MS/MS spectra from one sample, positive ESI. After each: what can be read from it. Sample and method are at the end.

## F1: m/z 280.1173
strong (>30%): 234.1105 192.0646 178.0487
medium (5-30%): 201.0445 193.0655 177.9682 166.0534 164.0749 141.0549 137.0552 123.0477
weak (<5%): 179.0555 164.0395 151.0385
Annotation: Likely formula C14H17NO5 ([M+H]+, ion C14H18NO5+). Class: Carboxylic acids and derivatives. It comes off at 215 s.
Fragment ions: 141.0549 C7H9O3+; 151.0385 C8H7O3+; 178.0487 C9H8NO3+; 192.0646 C10H10NO3+ (loss of C4H8O2); 234.1105 C13H16NO3+ (loss of CH2O2)
Ranked candidates for C14H17NO5 [M+H]+: 22% CC(C)CC(C(=O)O)N1Cc2c(O)cc(O)cc2C1=O (in silico); 78% none of these

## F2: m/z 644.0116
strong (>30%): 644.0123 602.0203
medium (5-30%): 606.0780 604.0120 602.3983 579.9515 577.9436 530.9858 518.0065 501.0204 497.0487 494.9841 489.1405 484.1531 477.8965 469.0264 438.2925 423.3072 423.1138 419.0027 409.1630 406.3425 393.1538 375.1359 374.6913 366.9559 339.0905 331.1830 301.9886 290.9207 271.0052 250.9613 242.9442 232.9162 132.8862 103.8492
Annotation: Unassigned. It comes off at 318 s.

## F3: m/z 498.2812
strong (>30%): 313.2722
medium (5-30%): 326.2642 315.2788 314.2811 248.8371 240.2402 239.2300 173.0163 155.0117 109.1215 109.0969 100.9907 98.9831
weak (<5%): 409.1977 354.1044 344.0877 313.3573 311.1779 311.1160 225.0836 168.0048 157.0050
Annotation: The ion is C22H45NO9P+. Class: Glycerophospholipids. It comes off at 353 s.
Fragment ions: 98.9831 H4O4P+; 157.0050 C6H6O3P+; 168.0048 C3H7NO5P+; 313.2722 C19H37O3+; 409.1977 C18H34O8P+ (loss of C4H11NO)

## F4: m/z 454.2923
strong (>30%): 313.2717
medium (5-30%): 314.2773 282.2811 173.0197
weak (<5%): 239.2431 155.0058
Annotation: Fragments are those of a lysophosphatidylethanolamine. Mass fits LPE 16:0, C21H44NO7P, as [M+H]+. It comes off at 359 s.
Fragment ions: 173.0197 C3H10O6P+; 313.2717 C19H37O3+

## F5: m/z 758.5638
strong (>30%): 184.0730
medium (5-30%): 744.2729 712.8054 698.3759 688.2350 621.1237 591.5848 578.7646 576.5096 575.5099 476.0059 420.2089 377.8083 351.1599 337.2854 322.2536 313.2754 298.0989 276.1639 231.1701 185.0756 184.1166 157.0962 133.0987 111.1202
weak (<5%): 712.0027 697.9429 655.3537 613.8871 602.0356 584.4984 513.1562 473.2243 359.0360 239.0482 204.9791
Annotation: phosphatidylcholine; PC 34:2; C42H80NO8P; [M+H]+. Sum composition; the individual chains are not resolved. It comes off at 368 s.
Fragment ions: 184.0730 C5H15NO4P+; 322.2536 C23H32N+

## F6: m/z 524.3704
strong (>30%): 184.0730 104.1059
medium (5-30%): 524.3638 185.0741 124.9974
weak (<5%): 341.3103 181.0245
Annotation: [M+H]+ of LPC 18:0, C26H54NO7P (rule-based lipid annotation). Branching and the place of the chain on the backbone are not determined. It comes off at 394 s.
Fragment ions: 104.1059 C5H14NO+; 181.0245 C5H10O5P+; 184.0730 C5H15NO4P+; 524.3638 precursor

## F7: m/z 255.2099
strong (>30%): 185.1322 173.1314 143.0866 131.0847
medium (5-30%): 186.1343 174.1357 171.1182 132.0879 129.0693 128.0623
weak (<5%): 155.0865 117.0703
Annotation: The ion is C19H27+. It comes off at 399 s.
Fragment ions: 117.0703 C9H9+; 129.0693 C10H9+; 131.0847 C10H11+; 155.0865 C12H11+; 173.1314 C13H17+ (loss of C6H10); 185.1322 C14H17+ (loss of C5H10)
Ranked candidates: 31% 18-Norabieta-8,11,13-trien-4-ol, CC(C)c1ccc2c(c1)CCC1C(C)(O)CCCC21C as [M+H-H2O]+; 6% CC1=CCCC2(C)c3ccc(C(C)C)cc3CCC12 as [M+H]+ (in silico); 4% CC1=CCC2(C)c3ccc(C(C)C)cc3CCC2C1 as [M+H]+; 59% none of these

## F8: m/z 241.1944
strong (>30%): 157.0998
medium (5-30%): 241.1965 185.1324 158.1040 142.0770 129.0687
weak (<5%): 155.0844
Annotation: The ion is C18H25+. It comes off at 400 s.
Fragment ions: 129.0687 C10H9+; 155.0844 C12H11+ (loss of C6H14); 157.0998 C12H13+ (loss of C6H12); 185.1324 C14H17+ (loss of C4H8); 241.1965 precursor

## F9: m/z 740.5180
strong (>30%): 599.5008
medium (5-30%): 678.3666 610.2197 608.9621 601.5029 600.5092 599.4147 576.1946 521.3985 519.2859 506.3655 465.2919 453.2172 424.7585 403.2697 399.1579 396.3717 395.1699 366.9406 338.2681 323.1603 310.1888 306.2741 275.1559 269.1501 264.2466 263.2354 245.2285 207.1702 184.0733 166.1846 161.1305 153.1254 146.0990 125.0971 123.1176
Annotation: The ion is C41H75NO8P+. Class: Glycerophospholipids. It comes off at 434 s.
Fragment ions: 123.1176 C9H15+; 125.0971 C8H13O+; 184.0733 C5H15NO4P+; 263.2354 C18H31O+; 269.1501 C11H26O5P+; 323.1603 C14H28O6P+; 338.2681 C20H36NO3+; 599.5008 C39H67O4+; 600.5092 C35H71NO4P+

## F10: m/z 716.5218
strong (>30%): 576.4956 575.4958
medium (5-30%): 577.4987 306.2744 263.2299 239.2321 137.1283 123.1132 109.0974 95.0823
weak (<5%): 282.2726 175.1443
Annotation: Lipid: PE 34:2 (C39H74NO8P, [M+H]+). It comes off at 472 s.
Fragment ions: 576.4956 C36H66NO4+

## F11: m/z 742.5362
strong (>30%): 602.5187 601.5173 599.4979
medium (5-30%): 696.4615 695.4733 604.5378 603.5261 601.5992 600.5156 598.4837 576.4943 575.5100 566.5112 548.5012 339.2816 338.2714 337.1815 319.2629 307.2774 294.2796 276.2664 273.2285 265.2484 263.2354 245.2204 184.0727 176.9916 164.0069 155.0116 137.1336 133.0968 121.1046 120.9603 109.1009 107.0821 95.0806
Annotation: The ion is C41H77NO8P+. It comes off at 487 s.
Fragment ions: 109.1009 C8H13+; 184.0727 C5H15NO4P+; 263.2354 C18H31O+; 276.2664 C19H34N+; 294.2796 C19H36NO+; 319.2629 C21H35O2+; 548.5012 C35H66NO3+; 566.5112 C35H68NO4+; 601.5173 C39H69O4+

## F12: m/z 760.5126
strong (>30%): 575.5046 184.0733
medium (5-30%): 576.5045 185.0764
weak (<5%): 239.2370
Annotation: [M+H]+ of PS 34:2, C40H74NO10P (rule-based lipid annotation). It comes off at 493 s.
Fragment ions: 239.2370 C16H31O+; 575.5046 C37H67O4+

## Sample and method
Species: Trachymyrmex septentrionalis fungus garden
Acquired on: maXis
Sample: extract: DCM:MeOH 2:1; method: C18 UHPLC, maXis Q-TOF ESI; material: fungus garden
Project: 20180213 NSF FGA metadata MassIVE
